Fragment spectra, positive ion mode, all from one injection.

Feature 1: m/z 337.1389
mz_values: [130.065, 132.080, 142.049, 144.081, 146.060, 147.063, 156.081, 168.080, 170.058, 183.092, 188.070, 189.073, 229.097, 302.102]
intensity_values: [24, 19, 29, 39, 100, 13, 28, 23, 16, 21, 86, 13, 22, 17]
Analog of 1-beta-D-Glucopyranosyl-L-tryptophan (NC(Cc1cn(C2OC(CO)C(O)C(O)C2O)c2ccccc12)C(=O)O); mass difference -30.0106, -CH2O. Formula C16H20N2O6, [M+H]+. The scaffold is a hypothesis. RT 50 s.
Peaks: 130.065 C9H8N+; 142.049 C6H8NO3+; 144.081 C10H10N+; 146.060 C9H8NO+; 156.081 C11H10N+; 168.080 C12H10N+; 183.092 C12H11N2+; 188.070 C11H10NO2+; 229.097 C13H13N2O2+; 302.102 C16H16NO5+ loss of H2O + NH3

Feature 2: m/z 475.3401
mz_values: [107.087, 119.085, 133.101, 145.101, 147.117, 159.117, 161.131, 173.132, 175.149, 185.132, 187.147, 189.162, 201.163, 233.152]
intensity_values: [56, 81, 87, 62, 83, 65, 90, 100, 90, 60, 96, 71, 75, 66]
C29H47O5+; most likely C29H46O5 as [M+H]+. No structure assigned. Class: Prenol lipids. Confidence 0.91. RT 321 s.
Peaks: 119.085 C9H11+; 133.101 C10H13+; 145.101 C11H13+; 147.117 C11H15+; 159.117 C12H15+; 173.132 C13H17+; 175.149 C13H19+; 185.132 C14H17+; 187.147 C14H19+; 201.163 C15H21+

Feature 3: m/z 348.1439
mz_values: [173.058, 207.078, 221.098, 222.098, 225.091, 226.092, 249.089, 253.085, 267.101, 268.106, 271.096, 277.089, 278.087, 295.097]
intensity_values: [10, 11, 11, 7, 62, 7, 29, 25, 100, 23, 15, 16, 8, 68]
C18H22NO6+; most likely C18H18O6 as [M+NH4]+. No structure assigned. Confidence 0.96. RT 219 s.
Peaks: 222.098 C8H16NO6+; 225.091 C15H13O2+; 253.085 C16H13O3+ loss of C2H9NO3; 267.101 C17H15O3+ loss of CH7NO3; 271.096 C16H15O4+ loss of C2H7NO2; 295.097 C18H15O4+ loss of 2 H2O + NH3

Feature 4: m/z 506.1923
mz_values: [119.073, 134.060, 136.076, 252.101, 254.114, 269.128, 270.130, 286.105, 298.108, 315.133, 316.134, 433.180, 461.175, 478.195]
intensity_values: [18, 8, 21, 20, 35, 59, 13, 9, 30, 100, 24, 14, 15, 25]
C27H28N3O7+; most likely C27H27N3O7 as [M+H]+. No structure assigned. Class: Carboxylic acids and derivatives. Confidence 0.96. RT 161 s.
Possible structures for C27H27N3O7 [M+H]+ (probability): NC1Cc2ccc(O)c(c2)Oc2ccc(cc2)CC(C(=O)O)NC(=O)C(Cc2ccc(O)cc2)NC1=O (in silico) 0.14; NC1Cc2ccc(cc2)Oc2cc(ccc2O)CC(C(=O)O)N=C(O)C(Cc2ccc(O)cc2)N=C1O (in silico) 0.03; something else 0.83
Peaks: 119.073 C8H9N+•; 134.060 C8H8NO+; 136.076 C8H10NO+; 269.128 C16H17N2O2+; 315.133 C17H19N2O4+; 478.195 C26H28N3O6+ loss of CO

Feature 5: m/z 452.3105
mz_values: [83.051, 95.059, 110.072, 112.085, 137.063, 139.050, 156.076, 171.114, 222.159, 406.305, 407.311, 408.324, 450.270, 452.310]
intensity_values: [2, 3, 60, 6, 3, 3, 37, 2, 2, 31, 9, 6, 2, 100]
C24H42N3O5+; most likely C24H41N3O5 as [M+H]+. No structure assigned. Class: Carboxylic acids and derivatives. Confidence 0.92. RT 258 s.
Possible structures for C24H41N3O5 [M+H]+ (probability): O=C(O)CCCCCCCCCCCCCCCCC(=O)NC(Cc1cnc[nH]1)C(=O)O (in silico) 0.12; O=C(CCCCCCCC1OC1CCCCCCCCO)NC(Cc1cnc[nH]1)C(=O)O (in silico) 0.04; something else 0.84
Peaks: 110.072 C5H8N3+; 139.050 C6H7N2O2+; 156.076 C6H10N3O2+; 222.159 C12H20N3O+; 406.305 C23H40N3O3+ loss of CH2O2; 452.310 C24H42N3O5+ precursor

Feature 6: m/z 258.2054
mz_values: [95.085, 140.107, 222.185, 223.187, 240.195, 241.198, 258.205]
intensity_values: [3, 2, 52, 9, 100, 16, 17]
C14H28NO3+; most likely C14H27NO3 as [M+H]+. No structure assigned. Confidence 0.93. RT 173 s.
Possible structures for C14H27NO3 [M+H]+ (probability): CC1NC(CCCCCCCC(=O)O)CCC1O 0.21; something else 0.79
Peaks: 222.185 C14H24NO+ loss of 2 H2O; 240.195 C14H26NO2+ loss of H2O; 258.205 C14H28NO3+ precursor

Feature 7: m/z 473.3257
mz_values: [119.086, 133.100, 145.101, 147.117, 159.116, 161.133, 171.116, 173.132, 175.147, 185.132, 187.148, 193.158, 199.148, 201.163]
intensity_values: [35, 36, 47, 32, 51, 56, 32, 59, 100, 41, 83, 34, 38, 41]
C29H45O5+; most likely C29H44O5 as [M+H]+. No structure assigned. Confidence 0.90. RT 340 s.
Peaks: 119.086 C9H11+; 133.100 C10H13+; 145.101 C11H13+; 147.117 C11H15+; 159.116 C12H15+; 161.133 C12H17+; 173.132 C13H17+; 175.147 C13H19+; 185.132 C14H17+; 187.148 C14H19+; 193.158 C13H21O+; 199.148 C15H19+; 201.163 C15H21+

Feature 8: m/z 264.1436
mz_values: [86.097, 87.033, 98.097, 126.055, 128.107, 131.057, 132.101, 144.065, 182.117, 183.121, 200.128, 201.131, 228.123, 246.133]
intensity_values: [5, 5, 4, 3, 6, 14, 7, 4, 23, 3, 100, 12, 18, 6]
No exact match. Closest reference: a known compound, CC(C)(C)C(N)C(=O)OCC(=O)C(O)C(O)C(O)CO ([M+H]+ 294.1547), shifted by -30.0106 (-CH2O). That gives C11H21NO6 ([M+H]+). The link is tentative. RT 23 s.
Peaks: 86.097 C5H12N+; 98.097 C6H12N+; 126.055 C6H8NO2+; 128.107 C7H14NO+; 132.101 C6H14NO2+; 182.117 C10H16NO2+ loss of CH6O4; 200.128 C10H18NO3+ loss of CH2O2 + H2O; 228.123 C11H18NO4+ loss of 2 H2O; 246.133 C11H20NO5+ loss of H2O

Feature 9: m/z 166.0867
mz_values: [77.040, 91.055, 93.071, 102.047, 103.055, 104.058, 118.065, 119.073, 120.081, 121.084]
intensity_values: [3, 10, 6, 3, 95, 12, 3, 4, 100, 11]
Putatively Phenylalanine (C9H11NO2, [M+H]+): NC(Cc1ccccc1)C(=O)O. Belongs to Carboxylic acids and derivatives. RT 28 s.
Peaks: 91.055 C7H7+ benzyl/tropylium; 93.071 C7H9+ loss of C2H3NO2; 103.055 C8H7+ loss of CH5NO2; 120.081 C8H10N+ phenylalanine immonium

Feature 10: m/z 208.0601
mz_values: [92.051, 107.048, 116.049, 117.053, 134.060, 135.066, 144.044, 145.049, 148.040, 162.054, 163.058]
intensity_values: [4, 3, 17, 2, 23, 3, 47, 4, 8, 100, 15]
C10H10NO4+; most likely C10H9NO4 as [M+H]+. No structure assigned. Class: Indoles and derivatives. Confidence 1.00. RT 84 s.
Possible structures for C10H9NO4 [M+H]+ (probability): 2-(7-hydroxy-2-oxo-1,3-dihydroindol-3-yl)acetic acid, O=C(O)CC1C(=O)Nc2c(O)cccc21 0.14; 2-(6-hydroxy-2-oxo-1,3-dihydroindol-3-yl)acetic acid, O=C(O)CC1C(=O)Nc2cc(O)ccc21 0.05; 2-(5-hydroxy-2-oxo-1,3-dihydroindol-3-yl)acetic acid, O=C(O)CC1C(=O)Nc2ccc(O)cc21 (in silico) 0.03; something else 0.78
Peaks: 116.049 C8H6N+ loss of C2H4O4; 134.060 C8H8NO+ loss of C2H2O3; 144.044 C9H6NO+ loss of CH2O2 + H2O; 148.040 C8H6NO2+ loss of C2H4O2; 162.054 C9H8NO2+ loss of CH2O2

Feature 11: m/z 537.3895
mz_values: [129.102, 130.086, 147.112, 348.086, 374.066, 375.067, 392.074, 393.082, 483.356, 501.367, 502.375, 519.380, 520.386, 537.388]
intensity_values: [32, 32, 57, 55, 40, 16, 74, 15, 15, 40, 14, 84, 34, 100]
C30H53N2O6+; most likely C30H52N2O6 as [M+H]+. No structure assigned. Class: Steroids and steroid derivatives. Confidence 0.96. RT 232 s.
Peaks: 129.102 C6H13N2O+; 130.086 C6H12NO2+; 147.112 C6H15N2O2+; 483.356 C30H47N2O3+ loss of 3 H2O; 501.367 C30H49N2O4+ loss of 2 H2O; 502.375 C30H50N2O4+•; 519.380 C30H51N2O5+ loss of H2O; 537.388 C30H53N2O6+ precursor

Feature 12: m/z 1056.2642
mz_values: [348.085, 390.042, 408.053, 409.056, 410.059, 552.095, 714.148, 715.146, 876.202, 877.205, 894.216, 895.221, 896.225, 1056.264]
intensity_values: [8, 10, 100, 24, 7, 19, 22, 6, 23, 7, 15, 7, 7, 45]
Not annotated. RT 195 s.

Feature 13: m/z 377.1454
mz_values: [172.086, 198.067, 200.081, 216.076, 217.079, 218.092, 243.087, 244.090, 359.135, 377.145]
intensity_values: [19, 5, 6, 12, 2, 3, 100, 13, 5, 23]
Level 2: Riboflavin | C17H20N4O6 | [M+H]+ | Cc1cc2nc3c(O)nc(=O)nc-3n(CC(O)C(O)C(O)CO)c2cc1C. Class: Organoheterocyclic compounds > Pteridines and derivatives. RT 165 s.
Peaks: 172.086 C10H10N3+; 198.067 C11H8N3O+; 200.081 C11H10N3O+; 243.087 C12H11N4O2+; 359.135 C17H19N4O5+ loss of H2O; 377.145 C17H21N4O6+ precursor

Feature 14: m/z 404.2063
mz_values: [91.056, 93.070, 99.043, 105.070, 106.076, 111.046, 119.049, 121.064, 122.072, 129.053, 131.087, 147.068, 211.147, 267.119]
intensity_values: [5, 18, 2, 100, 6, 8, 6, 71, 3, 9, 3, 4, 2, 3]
C22H30NO6+; most likely C22H26O6 as [M+NH4]+. No structure assigned. Confidence 0.98. RT 317 s.
Possible structures for C22H26O6 [M+NH4]+ (probability): Cc1ccc(C2OC3COC(c4ccc(C)cc4)OC3C(C(O)CO)O2)cc1 0.46; Cc1ccc(C2OCC(C(O)C(O)C3COC(c4ccc(C)cc4)O3)O2)cc1 0.08; Cc1ccccc1C1OC2COC(c3ccccc3C)OC2C(C(O)CO)O1 0.05; Cc1ccc(C2OCC(C3OC(c4ccc(C)cc4)OC3C(O)CO)O2)cc1 0.05; something else 0.36
Peaks: 93.070 C7H9+; 105.070 C8H9+; 119.049 C8H7O+; 121.064 C8H9O+

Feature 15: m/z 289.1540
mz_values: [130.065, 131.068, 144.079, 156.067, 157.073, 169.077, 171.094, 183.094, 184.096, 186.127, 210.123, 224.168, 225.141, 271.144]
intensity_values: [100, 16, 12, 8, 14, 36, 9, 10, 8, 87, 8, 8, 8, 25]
C16H21N2O3+; most likely C16H20N2O3 as [M+H]+. No structure assigned. Confidence 0.94. RT 204 s.
Peaks: 130.065 C9H8N+; 169.077 C11H9N2+; 184.096 C9H14NO3+; 186.127 C13H16N+; 271.144 C16H19N2O2+ loss of H2O

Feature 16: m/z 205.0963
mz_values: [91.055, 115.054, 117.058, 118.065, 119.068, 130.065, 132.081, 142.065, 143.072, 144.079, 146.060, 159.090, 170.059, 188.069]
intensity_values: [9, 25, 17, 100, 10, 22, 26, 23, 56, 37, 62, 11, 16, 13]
Tryptophan, C11H12N2O2, [M+H]+, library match (level 2). SMILES NC(Cc1c[nH]c2ccccc12)C(=O)O. Compound class: Organoheterocyclic compounds > Indoles and derivatives. RT 46 s.
Peaks: 91.055 C7H7+; 115.054 C9H7+ loss of C2H6N2O2; 117.058 C8H7N+•; 118.065 C8H8N+ loss of C3H5NO2; 130.065 C9H8N+ indolylmethyl (quinolinium); 132.081 C9H10N+ loss of C2H3NO2; 142.065 C10H8N+ loss of CH5NO2; 143.072 C10H9N+•; 146.060 C9H8NO+ loss of C2H5NO; 170.059 C11H8NO+ loss of H2O + NH3

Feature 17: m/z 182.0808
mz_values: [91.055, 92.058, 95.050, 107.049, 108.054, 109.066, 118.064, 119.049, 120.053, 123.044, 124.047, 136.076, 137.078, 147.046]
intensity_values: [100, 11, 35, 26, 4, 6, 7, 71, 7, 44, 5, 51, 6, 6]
[M+H]+, C9H11NO3, O=C(O)C(N)Cc1ccc(O)cc1, Tyrosine [level 2] Ambiguous: 3-Hydroxyphenylalanine (NC(Cc1cccc(O)c1)C(=O)O) fits too. Belongs to Carboxylic acids and derivatives. RT 19 s.
Peaks: 91.055 C7H7+ loss of C2H5NO3; 95.050 C6H7O+ loss of C3H5NO2; 107.049 C7H7O+ loss of C2H5NO2; 119.049 C8H7O+ loss of CH5NO2; 123.044 C7H7O2+ loss of C2H5NO; 136.076 C8H10NO+ loss of CH2O2

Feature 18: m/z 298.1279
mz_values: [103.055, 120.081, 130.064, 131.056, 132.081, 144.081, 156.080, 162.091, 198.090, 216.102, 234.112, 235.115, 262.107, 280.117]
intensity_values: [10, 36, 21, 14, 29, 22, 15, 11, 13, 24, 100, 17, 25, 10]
C14H20NO6+; most likely C14H19NO6 as [M+H]+. No structure assigned. Class: Carboxylic acids and derivatives. Confidence 0.99. RT 29 s.
Possible structures for C14H19NO6 [M+H]+ (probability): O=C(O)C(Cc1ccccc1)NCC1(O)OCC(O)C1O 0.28; O=CC(NC(Cc1ccccc1)C(=O)O)C(O)C(O)CO (in silico) 0.05; O=C(O)C(Cc1ccccc1)N=CC(O)C(O)C(O)CO (in silico) 0.03; something else 0.64
Peaks: 103.055 C8H7+; 120.081 C8H10N+; 130.064 C9H8N+; 132.081 C9H10N+; 144.081 C10H10N+; 156.080 C11H10N+; 162.091 C10H12NO+; 198.090 C13H12NO+; 216.102 C13H14NO2+ loss of CH6O4; 234.112 C13H16NO3+ loss of CH2O2 + H2O; 262.107 C14H16NO4+ loss of 2 H2O; 280.117 C14H18NO5+ loss of H2O

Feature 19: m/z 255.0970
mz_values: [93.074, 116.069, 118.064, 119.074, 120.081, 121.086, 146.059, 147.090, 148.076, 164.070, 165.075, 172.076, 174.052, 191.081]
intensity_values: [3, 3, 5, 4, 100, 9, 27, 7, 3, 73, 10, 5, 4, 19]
Ion formula C11H15N2O5+; adduct and structure open. Confidence 0.98. RT 55 s.
Peaks: 120.081 C8H10N+; 146.059 C9H8NO+; 164.070 C9H10NO2+ loss of C2H5NO3; 191.081 C10H11N2O2+ loss of CH2O2 + H2O

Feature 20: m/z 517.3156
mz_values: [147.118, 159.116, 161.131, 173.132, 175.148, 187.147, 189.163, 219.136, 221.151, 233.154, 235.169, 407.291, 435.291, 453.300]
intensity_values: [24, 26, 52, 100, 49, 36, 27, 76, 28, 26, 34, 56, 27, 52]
C30H45O7+; most likely C30H44O7 as [M+H]+. No structure assigned. Confidence 0.95. RT 303 s.
Peaks: 159.116 C12H15+; 173.132 C13H17+; 175.148 C13H19+; 233.154 C15H21O2+; 235.169 C15H23O2+; 453.300 C29H41O4+ loss of CH2O2 + H2O

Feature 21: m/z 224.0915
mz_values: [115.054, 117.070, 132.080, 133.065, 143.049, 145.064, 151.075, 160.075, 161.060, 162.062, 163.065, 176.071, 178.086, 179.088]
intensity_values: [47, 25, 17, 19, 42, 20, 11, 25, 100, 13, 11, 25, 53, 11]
C11H14NO4+; most likely C11H13NO4 as [M+H]+. No structure assigned. Confidence 0.98. RT 19 s.
Possible structures for C11H13NO4 [M+H]+ (probability): CC1(C(=O)O)NCCc2cc(O)c(O)cc21 0.33; CC1NC(C(=O)O)Cc2cc(O)c(O)cc21 0.17; something else 0.50
Peaks: 115.054 C9H7+; 117.070 C9H9+; 132.080 C9H10N+ loss of C2H4O4; 133.065 C9H9O+ loss of C2H5NO3; 143.049 C10H7O+ loss of CH7NO3; 145.064 C10H9O+ loss of CH5NO3; 151.075 C9H11O2+ loss of C2H3NO2; 160.075 C10H10NO+ loss of CH2O2 + H2O; 161.060 C10H9O2+ loss of CH5NO2; 176.071 C10H10NO2+ loss of CH4O2; 178.086 C10H12NO2+ loss of CH2O2

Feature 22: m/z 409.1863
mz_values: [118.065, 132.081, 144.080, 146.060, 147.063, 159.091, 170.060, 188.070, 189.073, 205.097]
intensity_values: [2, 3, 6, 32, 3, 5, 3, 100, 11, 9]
Ion formula C22H25N4O4+; adduct and structure open. Class: Indoles and derivatives. Confidence 0.99. RT 49 s.
Possible structures for C11H12N2O2 [2M+H]+ (probability): Tryptophan, NC(Cc1c[nH]c2ccccc12)C(=O)O 0.30; something else 0.70
Peaks: 144.080 C10H10N+; 146.060 C9H8NO+; 159.091 C10H11N2+; 188.070 C11H10NO2+; 205.097 C11H13N2O2+

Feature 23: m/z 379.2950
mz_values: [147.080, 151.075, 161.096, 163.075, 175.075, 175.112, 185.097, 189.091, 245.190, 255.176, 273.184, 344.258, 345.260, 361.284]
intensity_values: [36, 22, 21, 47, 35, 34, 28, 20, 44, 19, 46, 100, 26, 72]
Tentative composition C22H39N2O3+. Confidence 0.54. RT 289 s.
Peaks: 147.080 C10H11O+; 151.075 C9H11O2+; 161.096 C11H13O+; 163.075 C10H11O2+; 175.075 C11H11O2+; 175.112 C12H15O+; 185.097 C13H13O+; 189.091 C12H13O2+; 245.190 C17H25O+; 344.258 C22H34NO2+ loss of H2O + NH3; 361.284 C22H37N2O2+ loss of H2O

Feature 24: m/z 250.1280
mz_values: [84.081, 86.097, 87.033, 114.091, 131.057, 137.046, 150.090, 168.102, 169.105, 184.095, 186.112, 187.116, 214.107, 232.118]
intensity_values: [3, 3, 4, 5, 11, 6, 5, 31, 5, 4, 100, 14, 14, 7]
C10H20NO6+; most likely C10H19NO6 as [M+H]+. No structure assigned. Class: Carboxylic acids and derivatives. Confidence 0.99. RT 19 s.
Possible structures for C10H19NO6 [M+H]+ (probability): CC(C)C(NCC(=O)C(O)C(O)CO)C(=O)O 0.30; O=C(O)CCCCNCC1(O)OCC(O)C1O 0.08; something else 0.62
Peaks: 114.091 C6H12NO+; 168.102 C9H14NO2+ loss of CH6O4; 186.112 C9H16NO3+ loss of CH2O2 + H2O; 214.107 C10H16NO4+ loss of 2 H2O; 232.118 C10H18NO5+ loss of H2O

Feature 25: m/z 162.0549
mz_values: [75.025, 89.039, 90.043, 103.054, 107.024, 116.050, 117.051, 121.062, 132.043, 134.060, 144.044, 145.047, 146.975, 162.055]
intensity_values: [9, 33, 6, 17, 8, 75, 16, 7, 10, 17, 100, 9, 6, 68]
C9H8NO2+; most likely C9H7NO2 as [M+H]+. No structure assigned. Confidence 0.95. RT 147 s.
Possible structures for C9H7NO2 [M+H]+ (probability): 2,4-Quinolinediol, Oc1cc(O)c2ccccc2n1 0.21; 2,8-Quinolinediol, O=c1ccc2cccc(O)c2[nH]1 0.06; quinoline-2,6-diol, Oc1ccc2nc(O)ccc2c1 0.04; 7-hydroxy-1H-quinolin-2-one, O=c1ccc2ccc(O)cc2[nH]1 0.04; something else 0.65
Peaks: 89.039 C7H5+ loss of C2H3NO2; 103.054 C8H7+ loss of CHNO2; 116.050 C8H6N+ loss of CH2O2; 134.060 C8H8NO+ loss of CO; 144.044 C9H6NO+ loss of H2O; 162.055 C9H8NO2+ precursor

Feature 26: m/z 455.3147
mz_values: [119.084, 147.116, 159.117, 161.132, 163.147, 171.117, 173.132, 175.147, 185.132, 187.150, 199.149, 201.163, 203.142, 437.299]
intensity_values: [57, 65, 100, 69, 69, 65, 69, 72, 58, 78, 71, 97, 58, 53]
Ion formula C29H43O4+; adduct and structure open. Confidence 0.99. RT 340 s.
Peaks: 119.084 C9H11+; 147.116 C11H15+; 159.117 C12H15+; 161.132 C12H17+; 163.147 C12H19+; 171.117 C13H15+; 173.132 C13H17+; 175.147 C13H19+; 185.132 C14H17+; 199.149 C15H19+; 201.163 C15H21+; 203.142 C14H19O+

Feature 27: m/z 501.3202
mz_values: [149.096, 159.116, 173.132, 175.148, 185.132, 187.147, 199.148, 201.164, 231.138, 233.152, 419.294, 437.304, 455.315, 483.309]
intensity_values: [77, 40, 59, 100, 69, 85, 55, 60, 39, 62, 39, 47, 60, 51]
Ion formula C30H45O6+; adduct and structure open. Confidence 1.00. RT 337 s.
Peaks: 149.096 C10H13O+; 159.116 C12H15+; 173.132 C13H17+; 175.148 C13H19+; 185.132 C14H17+; 187.147 C14H19+; 199.148 C15H19+; 201.164 C15H21+; 231.138 C15H19O2+; 233.152 C15H21O2+; 419.294 C29H39O2+ loss of CH6O4; 437.304 C29H41O3+ loss of CH2O2 + H2O; 455.315 C29H43O4+ loss of CH2O2; 483.309 C30H43O5+ loss of H2O

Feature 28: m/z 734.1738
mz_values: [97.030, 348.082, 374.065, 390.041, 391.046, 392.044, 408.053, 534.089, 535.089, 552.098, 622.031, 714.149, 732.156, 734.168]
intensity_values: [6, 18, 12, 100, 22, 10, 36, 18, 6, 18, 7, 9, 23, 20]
No annotation. RT 214 s.

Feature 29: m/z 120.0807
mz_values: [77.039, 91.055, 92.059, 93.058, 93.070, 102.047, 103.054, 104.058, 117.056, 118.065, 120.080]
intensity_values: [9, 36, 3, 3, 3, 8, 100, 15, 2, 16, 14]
Ion formula C8H10N+; adduct and structure open. Confidence 1.00. RT 28 s.
Peaks: 77.039 C6H5+ loss of C2H5N; 91.055 C7H7+ loss of CH3N; 103.054 C8H7+ loss of NH3; 120.080 C8H10N+ precursor

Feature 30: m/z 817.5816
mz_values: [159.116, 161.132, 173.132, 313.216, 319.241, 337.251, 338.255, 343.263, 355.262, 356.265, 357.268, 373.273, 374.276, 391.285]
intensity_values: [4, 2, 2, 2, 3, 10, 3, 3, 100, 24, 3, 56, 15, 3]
Ion formula C48H81O10+; adduct and structure open. Class: Steroids and steroid derivatives. Confidence 1.00. RT 287 s.
Possible structures for C24H40O5 [2M+H]+ (probability): cholic acid, CC(CCC(=O)O)C1CCC2C3C(O)CC4CC(O)CCC4(C)C3CC(O)C12C 0.30; something else 0.70
Peaks: 337.251 C24H33O+; 355.262 C24H35O2+; 373.273 C24H37O3+

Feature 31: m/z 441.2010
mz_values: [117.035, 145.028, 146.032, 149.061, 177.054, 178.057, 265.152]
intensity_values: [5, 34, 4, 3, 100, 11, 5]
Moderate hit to Diferuloyl putrescine, COc1cc(C=CC(=O)NCCCCNC(=O)C=Cc2ccc(O)c(OC)c2)ccc1O; C24H28N2O6 as [M+H]+. The formula is firmer than the structure. (Phenols). RT 247 s.
Peaks: 145.028 C9H5O2+; 177.054 C10H9O3+

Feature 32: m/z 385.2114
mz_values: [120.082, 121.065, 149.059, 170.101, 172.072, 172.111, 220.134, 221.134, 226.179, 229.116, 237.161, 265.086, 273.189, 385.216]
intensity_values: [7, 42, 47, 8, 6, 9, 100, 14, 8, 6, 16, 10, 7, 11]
Ion formula C22H29N2O4+; adduct and structure open. Confidence 0.94. RT 229 s.
Peaks: 120.082 C8H10N+; 121.065 C8H9O+; 149.059 C9H9O2+; 172.111 C12H14N+; 220.134 C13H18NO2+; 226.179 C13H24NO2+; 385.216 C22H29N2O4+ precursor

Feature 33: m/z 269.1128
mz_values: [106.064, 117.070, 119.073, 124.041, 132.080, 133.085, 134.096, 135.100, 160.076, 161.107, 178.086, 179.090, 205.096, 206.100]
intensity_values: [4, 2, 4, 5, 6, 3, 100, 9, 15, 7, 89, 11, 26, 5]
C12H17N2O5+; most likely C12H16N2O5 as [M+H]+. No structure assigned. Class: Carboxylic acids and derivatives. Confidence 0.93. RT 104 s.
Possible structures for C12H16N2O5 [M+H]+ (probability): NC(CCCCn1c(C=O)ccc1C(=O)O)C(=O)O (in silico) 0.19; something else 0.81
Peaks: 132.080 C9H10N+; 134.096 C9H12N+; 160.076 C10H10NO+; 161.107 C10H13N2+; 178.086 C10H12NO2+ loss of C2H5NO3

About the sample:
Sample origin: Mus musculus
MS platform: impact
Study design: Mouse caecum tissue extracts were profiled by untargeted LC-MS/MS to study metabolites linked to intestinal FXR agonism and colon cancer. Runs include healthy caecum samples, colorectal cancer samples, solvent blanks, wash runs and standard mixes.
Health: healthy
Material: caecum tissue
Extract: methanol-water (1:1)
Method: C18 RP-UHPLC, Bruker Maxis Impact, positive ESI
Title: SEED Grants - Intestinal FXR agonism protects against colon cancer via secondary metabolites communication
